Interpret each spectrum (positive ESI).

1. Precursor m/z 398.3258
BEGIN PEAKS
mz 85.0283 | rel 1000 | annotation C4H5O2+
mz 398.3257 | rel 498 | annotation C23H44NO4+ (precursor)
mz 60.0809 | rel 105 | annotation C3H10N+
mz 339.2524 | rel 33
mz 57.0337 | rel 32
END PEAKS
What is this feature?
Lipid: CAR 16:1 (C23H43NO4, [M+H]+). RT 6.9 min.

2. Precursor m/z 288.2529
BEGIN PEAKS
mz 106.0862 | rel 1000 | annotation C4H12NO2+
mz 88.0756 | rel 640 | annotation C4H10NO+
mz 70.0652 | rel 183 | annotation C4H8N+
mz 288.2527 | rel 176 | annotation C16H34NO3+ (precursor)
mz 227.2001 | rel 161 | annotation C14H27O2+ (loss of C2H7NO)
mz 57.0701 | rel 109 | annotation C4H9+
mz 71.0854 | rel 34 | annotation C5H11+
END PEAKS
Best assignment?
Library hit: Lauryl diethanolamide; C16H33NO3; [M+H]+; CCCCCCCCCCCC(=O)N(CCO)CCO. Branching and double-bond position are not determined by this spectrum. RT 6.9 min.

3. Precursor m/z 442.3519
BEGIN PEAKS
mz 85.0283 | rel 1000 | annotation C4H5O2+
mz 442.3520 | rel 801 | annotation C25H48NO5+ (precursor)
mz 60.0809 | rel 106 | annotation C3H10N+
mz 136.0758 | rel 54 | annotation C8H10NO+
mz 182.0810 | rel 47 | annotation C9H12NO3+
mz 145.0497 | rel 38
mz 95.0856 | rel 38
mz 81.0697 | rel 37
mz 55.0545 | rel 34
END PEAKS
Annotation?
[M+H]+ of CAR 18:1;O, C25H47NO5 (rule-based lipid annotation). RT 6.9 min.

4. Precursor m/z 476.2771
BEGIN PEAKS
mz 335.2577 | rel 1000 | annotation C21H35O3+
mz 67.0544 | rel 292 | annotation C5H7+
mz 81.0699 | rel 263 | annotation C6H9+
mz 79.0543 | rel 160 | annotation C6H7+
mz 104.1068 | rel 137
mz 95.0857 | rel 132 | annotation C7H11+
mz 91.0542 | rel 107 | annotation C7H7+
mz 91.0686 | rel 105
mz 93.0697 | rel 85 | annotation C7H9+
mz 69.0697 | rel 75 | annotation C5H9+
END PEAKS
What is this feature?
LPE 18:3, C23H42NO7P, [M+H]+; lysophosphatidylethanolamine by its class-specific fragments. The chain is known only by its carbons and double bonds. RT 6.9 min.

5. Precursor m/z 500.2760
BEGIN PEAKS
mz 359.2572 | rel 1000 | annotation C23H35O3+
mz 67.0542 | rel 370 | annotation C5H7+
mz 79.0541 | rel 302 | annotation C6H7+
mz 93.0698 | rel 295 | annotation C7H9+
mz 95.0855 | rel 230 | annotation C7H11+
mz 81.0698 | rel 228 | annotation C6H9+
mz 464.2821 | rel 197
mz 105.0698 | rel 194 | annotation C8H9+
mz 131.0855 | rel 168 | annotation C10H11+
mz 119.0854 | rel 143 | annotation C9H11+
END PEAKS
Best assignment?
Fragments are those of a lysophosphatidylethanolamine. Mass fits LPE 20:5, C25H42NO7P, as [M+H]+. The chain is known only by its carbons and double bonds. RT 6.9 min.

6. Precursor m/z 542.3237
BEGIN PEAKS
mz 184.0732 | rel 1000 | annotation C5H15NO4P+
mz 86.0963 | rel 315 | annotation C5H12N+
mz 124.9998 | rel 228 | annotation C2H6O4P+
mz 60.0809 | rel 67 | annotation C3H10N+
mz 71.0729 | rel 31
END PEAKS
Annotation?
lysophosphatidylcholine; LPC 20:5; C28H48NO7P; [M+H]+. RT 6.9 min.

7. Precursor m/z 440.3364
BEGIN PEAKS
mz 369.2780 | rel 1000 | annotation C25H37O2+ (loss of H9NO3)
mz 387.2883 | rel 606 | annotation C25H39O3+ (loss of 2 H2O + NH3)
mz 159.1167 | rel 162 | annotation C12H15+
mz 107.0852 | rel 150 | annotation C8H11+
mz 81.0698 | rel 147 | annotation C6H9+
mz 145.1011 | rel 143 | annotation C11H13+
mz 337.2523 | rel 141 | annotation C24H33O+
mz 213.1630 | rel 134 | annotation C16H21+
mz 95.0854 | rel 129 | annotation C7H11+
mz 133.1012 | rel 122 | annotation C10H13+
END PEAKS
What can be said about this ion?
Cholic Acid, Methyl Ester, COC(=O)CCC(C)C1CCC2C3C(O)CC4CC(O)CCC4(C)C3CC(O)C12C or a close isomer (C25H42O5, [M+NH4]+). Likely class: Steroids and steroid derivatives. RT 6.9 min.
Chance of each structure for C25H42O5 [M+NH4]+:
Cholic Acid, Methyl Ester, COC(=O)CCC(C)C1CCC2C3C(O)CC4CC(O)CCC4(C)C3CC(O)C12C 0.28
CC(CC(C)C1CCC2C3C(O)CC4CC(O)CCC4(C)C3CC(O)C12C)C(=O)O 0.06
COC(=O)CCC(C)C1CC(O)C2C3C(O)CC4CC(O)CCC4(C)C3CCC12C 0.03
not listed 0.63

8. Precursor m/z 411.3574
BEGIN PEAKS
mz 84.0807 | rel 1000 | annotation C5H10N+
mz 411.3579 | rel 520 | annotation C24H47N2O3+ (precursor)
mz 129.1022 | rel 274 | annotation C6H13N2O+
mz 130.0863 | rel 203 | annotation C6H12NO2+
mz 147.1129 | rel 97 | annotation C6H15N2O2+
mz 67.0545 | rel 42 | annotation C5H7+
mz 258.0190 | rel 41
mz 262.1162 | rel 41
mz 383.7018 | rel 40
mz 95.0854 | rel 37
END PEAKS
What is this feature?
Ion C24H47N2O3+, likely [M+H]+ of C24H46N2O3; structure open. Likely class: Carboxylic acids and derivatives. RT 6.9 min.

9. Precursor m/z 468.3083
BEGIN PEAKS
mz 104.1069 | rel 1000 | annotation C5H14NO+
mz 184.0732 | rel 928 | annotation C5H15NO4P+
mz 86.0963 | rel 484 | annotation C5H12N+
mz 468.3081 | rel 281 | annotation C22H47NO7P+ (precursor)
mz 124.9997 | rel 240 | annotation C2H6O4P+
mz 60.0809 | rel 144 | annotation C3H10N+
mz 450.2970 | rel 86 | annotation C22H45NO6P+ (loss of H2O)
mz 71.0729 | rel 51
mz 57.0700 | rel 40 | annotation C4H9+
END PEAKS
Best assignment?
lysophosphatidylcholine; LPC 14:0; C22H46NO7P; [M+H]+. RT 6.9 min.

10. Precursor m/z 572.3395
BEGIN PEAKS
mz 123.0438 | rel 1000 | annotation C7H7O2+
mz 361.2730 | rel 454 | annotation C23H37O3+
mz 379.2851 | rel 266 | annotation C23H39O4+
mz 147.0439 | rel 155 | annotation C9H7O2+
mz 95.0856 | rel 91 | annotation C7H11+
mz 87.0553 | rel 80
mz 57.0701 | rel 71 | annotation C4H9+
mz 81.0698 | rel 66 | annotation C6H9+
mz 385.2754 | rel 58
mz 69.0698 | rel 55 | annotation C5H9+
END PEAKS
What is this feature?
Ion C29H50NO10+, likely [M+NH4]+ of C29H46O10; structure open. RT 6.9 min.
Chance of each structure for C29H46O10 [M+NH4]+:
O=C(O)CCCCCCCCCCCCCCCCc1cc(O)cc(OC2OC(C(=O)O)C(O)C(O)C2O)c1 (in silico) 0.17
not listed 0.83

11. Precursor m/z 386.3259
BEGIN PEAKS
mz 85.0283 | rel 1000 | annotation C4H5O2+
mz 386.3257 | rel 584 | annotation C22H44NO4+ (precursor)
mz 60.0809 | rel 122 | annotation C3H10N+
mz 327.2521 | rel 73 | annotation C19H35O4+ (loss of C3H9N)
END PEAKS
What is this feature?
Lipid: CAR 15:0 (C22H43NO4, [M+H]+). RT 7.0 min.

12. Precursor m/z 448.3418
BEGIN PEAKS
mz 85.0283 | rel 1000 | annotation C4H5O2+
mz 448.3412 | rel 747 | annotation C27H46NO4+ (precursor)
mz 60.0809 | rel 194 | annotation C3H10N+
mz 81.0698 | rel 157 | annotation C6H9+
mz 67.0542 | rel 155 | annotation C5H7+
mz 79.0542 | rel 108 | annotation C6H7+
mz 93.0699 | rel 104 | annotation C7H9+
mz 95.0854 | rel 97 | annotation C7H11+
mz 69.0699 | rel 83 | annotation C5H9+
mz 55.0544 | rel 67 | annotation C4H7+
END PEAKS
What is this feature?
C27H45NO4, seen as [M+H]+: CAR 20:4. RT 7.0 min.

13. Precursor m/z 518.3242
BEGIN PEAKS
mz 184.0732 | rel 1000 | annotation C5H15NO4P+
mz 86.0963 | rel 340 | annotation C5H12N+
mz 104.1069 | rel 249 | annotation C5H14NO+
mz 124.9997 | rel 200 | annotation C2H6O4P+
mz 518.3232 | rel 106 | annotation C26H49NO7P+ (precursor)
mz 60.0809 | rel 77 | annotation C3H10N+
mz 464.2824 | rel 47
mz 465.2846 | rel 42
mz 71.0730 | rel 33
END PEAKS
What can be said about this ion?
LPC 18:3, C26H48NO7P, [M+H]+; lysophosphatidylcholine by its class-specific fragments. RT 7.0 min.

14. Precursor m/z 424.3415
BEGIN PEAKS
mz 85.0283 | rel 1000 | annotation C4H5O2+
mz 424.3412 | rel 580 | annotation C25H46NO4+ (precursor)
mz 60.0809 | rel 140 | annotation C3H10N+
mz 69.0699 | rel 68 | annotation C5H9+
mz 55.0545 | rel 56 | annotation C4H7+
mz 81.0698 | rel 41 | annotation C6H9+
mz 83.0855 | rel 40 | annotation C6H11+
mz 57.0336 | rel 34
mz 144.1016 | rel 33
mz 67.0542 | rel 32
END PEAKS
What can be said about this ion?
Composition C25H46NO4+; not identified further. Likely class: Fatty Acyls. RT 7.0 min.

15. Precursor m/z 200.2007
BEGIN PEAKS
mz 200.2007 | rel 1000 | annotation C12H26NO+ (precursor)
mz 130.1589 | rel 287 | annotation C8H20N+ (loss of C4H6O)
mz 88.0756 | rel 153 | annotation C4H10NO+
mz 144.1382 | rel 152 | annotation C8H18NO+ (loss of C4H8)
mz 71.0492 | rel 83 | annotation C4H7O+
mz 57.0700 | rel 70 | annotation C4H9+
mz 74.0962 | rel 64 | annotation C4H12N+
mz 70.0650 | rel 38 | annotation C4H8N+
mz 128.9505 | rel 24
mz 146.9614 | rel 19
END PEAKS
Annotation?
Ion C12H26NO+, likely [M+H]+ of C12H25NO; structure open. RT 7.0 min.
Chance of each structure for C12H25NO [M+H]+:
N,N-dibutylbutanamide, CCCCN(CCCC)C(=O)CCC 0.47
not listed 0.53

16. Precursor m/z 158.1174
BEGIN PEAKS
mz 112.1120 | rel 1000 | annotation C7H14N+ (loss of CH2O2)
mz 56.0497 | rel 566 | annotation C3H6N+
mz 86.0962 | rel 475 | annotation C5H12N+ (loss of C3H4O2)
mz 102.0552 | rel 231 | annotation C4H8NO2+ (loss of C4H8)
mz 158.1177 | rel 191 | annotation C8H16NO2+ (precursor)
mz 102.0917 | rel 185 | annotation C5H12NO+ (loss of C3H4O)
mz 70.0653 | rel 183 | annotation C4H8N+ (loss of C4H8O2)
mz 69.0701 | rel 180 | annotation C5H9+ (loss of C3H7NO2)
mz 72.0811 | rel 161 | annotation C4H10N+ (loss of C4H6O2)
mz 130.1231 | rel 107 | annotation C7H16NO+ (loss of CO)
END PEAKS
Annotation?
Ion C8H16NO2+, likely [M+H]+ of C8H15NO2; structure open. RT 7.0 min.
Chance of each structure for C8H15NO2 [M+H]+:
2-(ethenylamino)-4-methylpentanoic acid, C=CNC(CC(C)C)C(=O)O 0.13
2-methyl-4-(2-methylpropyl)-1,3-oxazolidin-5-one, CC(C)CC1NC(C)OC1=O 0.04
not listed 0.83

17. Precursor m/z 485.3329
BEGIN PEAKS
mz 147.0763 | rel 1000 | annotation C5H11N2O3+
mz 130.0498 | rel 897 | annotation C5H8NO3+
mz 84.0443 | rel 600 | annotation C4H6NO+
mz 218.1133 | rel 484 | annotation C8H16N3O4+
mz 101.0709 | rel 155 | annotation C4H9N2O+
mz 201.0868 | rel 129 | annotation C8H13N2O4+
mz 89.0708 | rel 65 | annotation C3H9N2O+
mz 184.0604 | rel 51 | annotation C8H10NO4+
mz 102.0551 | rel 49 | annotation C4H8NO2+
mz 268.2263 | rel 46 | annotation C16H30NO2+
END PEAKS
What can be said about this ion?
Ion C24H45N4O6+, likely [M+H]+ of C24H44N4O6; structure open. RT 7.0 min.
Chance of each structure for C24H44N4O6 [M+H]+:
CCCCCCCCCCCCCC(=O)NCC(=O)NC(C)C(=O)NC(CCC(N)=O)C(=O)O 0.49
not listed 0.51

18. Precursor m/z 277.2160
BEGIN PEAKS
mz 93.0698 | rel 1000 | annotation C7H9+
mz 79.0541 | rel 809 | annotation C6H7+
mz 277.2156 | rel 471 | annotation C18H29O2+ (precursor)
mz 121.1010 | rel 471 | annotation C9H13+
mz 107.0854 | rel 442 | annotation C8H11+
mz 135.1167 | rel 375 | annotation C10H15+
mz 81.0697 | rel 324 | annotation C6H9+
mz 67.0542 | rel 286 | annotation C5H7+
mz 55.0544 | rel 239 | annotation C4H7+
mz 95.0855 | rel 198 | annotation C7H11+
END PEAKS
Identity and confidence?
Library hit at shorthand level: FA 18:3;O | C18H30O3 | [M+H-H2O]+. Compound class: fatty acid. RT 7.1 min.

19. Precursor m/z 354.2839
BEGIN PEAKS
mz 103.0752 | rel 1000 | annotation C5H11O2+
mz 59.0493 | rel 302 | annotation C3H7O+
mz 87.0441 | rel 109 | annotation C4H7O2+
mz 57.0701 | rel 82 | annotation C4H9+
mz 308.8984 | rel 49
mz 175.1322 | rel 48 | annotation C9H19O3+
mz 89.0592 | rel 44 | annotation C4H9O2+
mz 119.0697 | rel 36
mz 203.7908 | rel 34
mz 246.0401 | rel 34
END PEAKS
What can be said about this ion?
Ion C17H40NO6+, likely [M+NH4]+ of C17H36O6; structure open. Likely class: Organooxygen compounds. RT 7.1 min.
Chance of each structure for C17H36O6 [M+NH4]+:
CCCCOCCOCCOCOCCOCCOCCCC 0.42
not listed 0.58

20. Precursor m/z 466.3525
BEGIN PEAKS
mz 104.1069 | rel 1000 | annotation C5H14NO+
mz 413.3038 | rel 833 | annotation C27H41O3+ (loss of 2 H2O + NH3)
mz 95.0855 | rel 309 | annotation C7H11+
mz 86.0963 | rel 287 | annotation C5H12N+
mz 107.0854 | rel 216 | annotation C8H11+
mz 93.0698 | rel 196 | annotation C7H9+
mz 147.1166 | rel 190 | annotation C11H15+
mz 81.0698 | rel 187 | annotation C6H9+
mz 105.0699 | rel 176 | annotation C8H9+
mz 184.0735 | rel 173 | annotation C9H12O4+•
END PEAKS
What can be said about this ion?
Tentative composition C27H48NO5+. RT 7.1 min.

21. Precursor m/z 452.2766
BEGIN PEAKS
mz 104.1069 | rel 1000 | annotation C5H14NO+
mz 86.0963 | rel 831 | annotation C5H12N+
mz 124.9998 | rel 523 | annotation C2H6O4P+
mz 184.0731 | rel 362 | annotation C5H15NO4P+
mz 311.2576 | rel 348 | annotation C19H35O3+
mz 60.0809 | rel 193 | annotation C3H10N+
mz 181.0256 | rel 132 | annotation C5H10O5P+
mz 71.0728 | rel 118
mz 98.9840 | rel 106 | annotation H4O4P+
mz 62.0601 | rel 98 | annotation C2H8NO+
END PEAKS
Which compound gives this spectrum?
Composition C21H43NO7P+; not identified further. RT 7.1 min.

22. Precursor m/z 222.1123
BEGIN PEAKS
mz 222.1124 | rel 1000 | annotation C12H16NO3+ (precursor)
mz 58.0653 | rel 588 | annotation C3H8N+
mz 119.0493 | rel 535 | annotation C8H7O+
mz 135.0439 | rel 416 | annotation C8H7O2+ (loss of C4H9NO)
mz 178.1225 | rel 352 | annotation C11H16NO+ (loss of CO2)
mz 163.0388 | rel 248 | annotation C9H7O3+ (loss of C3H9N)
mz 118.0412 | rel 176 | annotation C8H6O+•
mz 107.0491 | rel 110 | annotation C7H7O+
mz 59.0730 | rel 96
mz 153.9808 | rel 84
END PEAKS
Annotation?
Composition C12H16NO3+; not identified further. RT 7.1 min.

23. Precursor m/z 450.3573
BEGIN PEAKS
mz 85.0283 | rel 1000 | annotation C4H5O2+
mz 450.3569 | rel 808 | annotation C27H48NO4+ (precursor)
mz 60.0810 | rel 209 | annotation C3H10N+
mz 81.0698 | rel 188 | annotation C6H9+
mz 67.0542 | rel 169 | annotation C5H7+
mz 95.0855 | rel 162 | annotation C7H11+
mz 69.0701 | rel 103 | annotation C5H9+
mz 55.0546 | rel 62 | annotation C4H7+
mz 57.0337 | rel 57 | annotation C3H5O+
mz 91.0619 | rel 50
END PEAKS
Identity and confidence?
Composition C27H48NO4+; not identified further. Likely class: Fatty Acyls. RT 7.1 min.

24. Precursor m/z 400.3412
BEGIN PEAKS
mz 85.0283 | rel 1000 | annotation C4H5O2+
mz 400.3412 | rel 427 | annotation C23H46NO4+ (precursor)
mz 60.0809 | rel 106 | annotation C3H10N+
mz 341.2680 | rel 44 | annotation C20H37O4+ (loss of C3H9N)
END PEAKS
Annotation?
Composition C23H46NO4+; not identified further. Likely class: Fatty Acyls. RT 7.1 min.

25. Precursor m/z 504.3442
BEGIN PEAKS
mz 104.1069 | rel 1000 | annotation C5H14NO+
mz 86.0963 | rel 286 | annotation C5H12N+
mz 504.3437 | rel 249 | annotation C26H51NO6P+ (precursor)
mz 124.9997 | rel 179 | annotation C2H6O4P+
mz 184.0733 | rel 149 | annotation C5H15NO4P+
mz 60.0809 | rel 125 | annotation C3H10N+
mz 71.0728 | rel 45
mz 122.0271 | rel 31
END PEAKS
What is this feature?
Ion C26H51NO6P+, likely [M+H]+ of C26H50NO6P; structure open. Likely class: Glycerophospholipids. RT 7.1 min.

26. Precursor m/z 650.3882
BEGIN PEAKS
mz 439.3197 | rel 1000 | annotation C29H43O3+
mz 177.1637 | rel 603 | annotation C13H21+
mz 121.1010 | rel 261 | annotation C9H13+
mz 95.0854 | rel 259 | annotation C7H11+
mz 119.0857 | rel 201 | annotation C9H11+
mz 107.0854 | rel 196 | annotation C8H11+
mz 149.1325 | rel 191 | annotation C11H17+
mz 199.1477 | rel 155 | annotation C15H19+
mz 245.1539 | rel 153 | annotation C16H21O2+
mz 189.1638 | rel 141 | annotation C14H21+
END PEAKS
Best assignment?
Ion C35H56NO10+, likely [M+NH4]+ of C35H52O10; structure open. RT 7.2 min.

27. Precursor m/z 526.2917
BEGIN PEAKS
mz 385.2728 | rel 1000 | annotation C25H37O3+
mz 62.0601 | rel 543 | annotation C2H8NO+
mz 67.0542 | rel 415 | annotation C5H7+
mz 79.0542 | rel 396 | annotation C6H7+
mz 81.0698 | rel 264 | annotation C6H9+
mz 105.0698 | rel 250 | annotation C8H9+
mz 93.0697 | rel 249 | annotation C7H9+
mz 95.0854 | rel 197 | annotation C7H11+
mz 131.0853 | rel 192 | annotation C10H11+
mz 98.9840 | rel 179 | annotation H4O4P+
END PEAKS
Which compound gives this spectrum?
Fragments are those of a lysophosphatidylethanolamine. Mass fits LPE 22:6, C27H44NO7P, as [M+H]+. RT 7.3 min.

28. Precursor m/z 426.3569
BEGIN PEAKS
mz 85.0283 | rel 1000 | annotation C4H5O2+
mz 426.3570 | rel 549 | annotation C25H48NO4+ (precursor)
mz 60.0809 | rel 108 | annotation C3H10N+
END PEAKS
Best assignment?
Composition C25H48NO4+; not identified further. Likely class: Fatty Acyls. RT 7.3 min.

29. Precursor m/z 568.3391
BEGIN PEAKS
mz 104.1068 | rel 1000 | annotation C5H14NO+
mz 184.0730 | rel 863 | annotation C5H15NO4P+
mz 86.0963 | rel 609 | annotation C5H12N+
mz 124.9996 | rel 324 | annotation C2H6O4P+
mz 568.3385 | rel 244 | annotation C30H51NO7P+ (precursor)
mz 60.0809 | rel 197 | annotation C3H10N+
mz 71.0728 | rel 79
mz 550.3281 | rel 66 | annotation C30H49NO6P+ (loss of H2O)
mz 98.9840 | rel 52 | annotation H4O4P+
END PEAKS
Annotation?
[M+H]+ of LPC 22:6, C30H50NO7P (rule-based lipid annotation). RT 7.3 min.

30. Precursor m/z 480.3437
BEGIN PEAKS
mz 104.1069 | rel 1000 | annotation C5H14NO+
mz 86.0963 | rel 309 | annotation C5H12N+
mz 480.3441 | rel 232 | annotation C24H51NO6P+ (precursor)
mz 124.9998 | rel 162 | annotation C2H6O4P+
mz 184.0732 | rel 156 | annotation C5H15NO4P+
mz 60.0809 | rel 116 | annotation C3H10N+
mz 71.0730 | rel 44
mz 98.9840 | rel 32
END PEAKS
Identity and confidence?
Composition C24H51NO6P+; not identified further. Likely class: Glycerophospholipids. RT 7.3 min.

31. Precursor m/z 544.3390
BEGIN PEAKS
mz 104.1068 | rel 1000 | annotation C5H14NO+
mz 184.0731 | rel 905 | annotation C5H15NO4P+
mz 86.0963 | rel 485 | annotation C5H12N+
mz 544.3391 | rel 306 | annotation C28H51NO7P+ (precursor)
mz 124.9997 | rel 242 | annotation C2H6O4P+
mz 60.0809 | rel 152 | annotation C3H10N+
mz 526.3288 | rel 76 | annotation C28H49NO6P+ (loss of H2O)
mz 71.0729 | rel 55
END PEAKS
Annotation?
lysophosphatidylcholine; LPC 20:4; C28H50NO7P; [M+H]+. RT 7.3 min.

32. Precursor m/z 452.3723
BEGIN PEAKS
mz 85.0283 | rel 1000 | annotation C4H5O2+
mz 452.3724 | rel 516 | annotation C27H50NO4+ (precursor)
mz 60.0808 | rel 137 | annotation C3H10N+
mz 55.0544 | rel 74 | annotation C4H7+
mz 69.0698 | rel 68 | annotation C5H9+
mz 81.0698 | rel 52 | annotation C6H9+
mz 83.0853 | rel 49 | annotation C6H11+
mz 95.0853 | rel 38
mz 144.1018 | rel 36
mz 67.0540 | rel 34
END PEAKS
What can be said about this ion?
Composition C27H50NO4+; not identified further. Likely class: Fatty Acyls. RT 7.4 min.

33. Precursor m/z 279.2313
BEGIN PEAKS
mz 81.0698 | rel 1000 | annotation C6H9+
mz 67.0542 | rel 937 | annotation C5H7+
mz 95.0854 | rel 862 | annotation C7H11+
mz 279.2315 | rel 283 | annotation C18H31O2+ (precursor)
mz 109.1011 | rel 270 | annotation C8H13+
mz 123.1165 | rel 143 | annotation C9H15+
mz 137.1322 | rel 120 | annotation C10H17+
mz 79.0542 | rel 111 | annotation C6H7+
mz 93.0697 | rel 111 | annotation C7H9+
mz 107.0855 | rel 86 | annotation C8H11+
END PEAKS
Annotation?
Composition C18H31O2+; not identified further. Likely class: Fatty Acyls. RT 7.4 min.

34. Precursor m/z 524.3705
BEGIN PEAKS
mz 104.1069 | rel 1000 | annotation C5H14NO+
mz 86.0963 | rel 375 | annotation C5H12N+
mz 524.3695 | rel 346 | annotation C26H55NO7P+ (precursor)
mz 184.0734 | rel 170 | annotation C5H15NO4P+
mz 124.9997 | rel 151 | annotation C2H6O4P+
mz 60.0809 | rel 124 | annotation C3H10N+
mz 71.0728 | rel 42
END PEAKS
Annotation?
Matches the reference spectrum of LPC 18:0: C26H55NO7P, ion [M]+. The spectrum gives chain length, not branching or attachment site. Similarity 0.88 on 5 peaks. RT 7.4 min.

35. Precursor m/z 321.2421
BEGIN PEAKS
mz 321.2416 | rel 1000 | annotation C20H33O3+ (precursor)
mz 151.1116 | rel 838 | annotation C10H15O+
mz 123.0804 | rel 267 | annotation C8H11O+
mz 179.1431 | rel 158 | annotation C12H19O+
mz 81.0695 | rel 104 | annotation C6H9+
mz 95.0854 | rel 98 | annotation C7H11+
mz 109.0647 | rel 90 | annotation C7H9O+
mz 105.0701 | rel 67 | annotation C8H9+
mz 107.0850 | rel 63 | annotation C8H11+
mz 93.0698 | rel 63 | annotation C7H9+
END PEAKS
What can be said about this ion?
Composition C20H33O3+; not identified further. RT 7.4 min.

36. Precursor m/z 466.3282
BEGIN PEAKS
mz 104.1069 | rel 1000 | annotation C5H14NO+
mz 466.3287 | rel 892 | annotation C23H49NO6P+ (precursor)
mz 86.0963 | rel 854 | annotation C5H12N+
mz 124.9997 | rel 653 | annotation C2H6O4P+
mz 184.0734 | rel 362 | annotation C5H15NO4P+
mz 60.0809 | rel 222 | annotation C3H10N+
mz 181.0257 | rel 143 | annotation C5H10O5P+
mz 71.0730 | rel 116
mz 240.0987 | rel 95 | annotation C8H19NO5P+
mz 98.9841 | rel 89 | annotation H4O4P+
END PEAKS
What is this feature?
Lipid LPC O-15:1 (C23H48NO6P, [M+H]+); chains and positions are not fixed. RT 7.4 min.

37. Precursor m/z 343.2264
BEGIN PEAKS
mz 105.0335 | rel 1000 | annotation C7H5O+
mz 163.0752 | rel 602 | annotation C10H11O2+
mz 57.0337 | rel 160 | annotation C3H5O+
mz 131.0853 | rel 141 | annotation C10H11+
mz 117.0700 | rel 136 | annotation C9H9+
mz 129.0697 | rel 126 | annotation C10H9+
mz 79.0542 | rel 119 | annotation C6H7+
mz 141.0703 | rel 115 | annotation C11H9+
mz 95.0491 | rel 97 | annotation C6H7O+
mz 93.0697 | rel 84 | annotation C7H9+
END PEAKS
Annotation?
Composition C22H31O3+; not identified further. RT 7.5 min.

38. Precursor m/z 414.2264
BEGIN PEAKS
mz 119.0854 | rel 1000 | annotation C9H11+
mz 107.0854 | rel 179 | annotation C8H11+
mz 135.0804 | rel 163 | annotation C9H11O+
mz 91.0540 | rel 52 | annotation C7H7+
END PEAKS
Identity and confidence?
Ion C24H32NO5+, likely [M+NH4]+ of C24H28O5; structure open. RT 7.5 min.

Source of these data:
Species: Mus musculus
Acquired on: Q Exactive
Material: duodenum
Genotype: wild type
Extract: 70% methanol
Study: BAAT knockout mouse metabolome
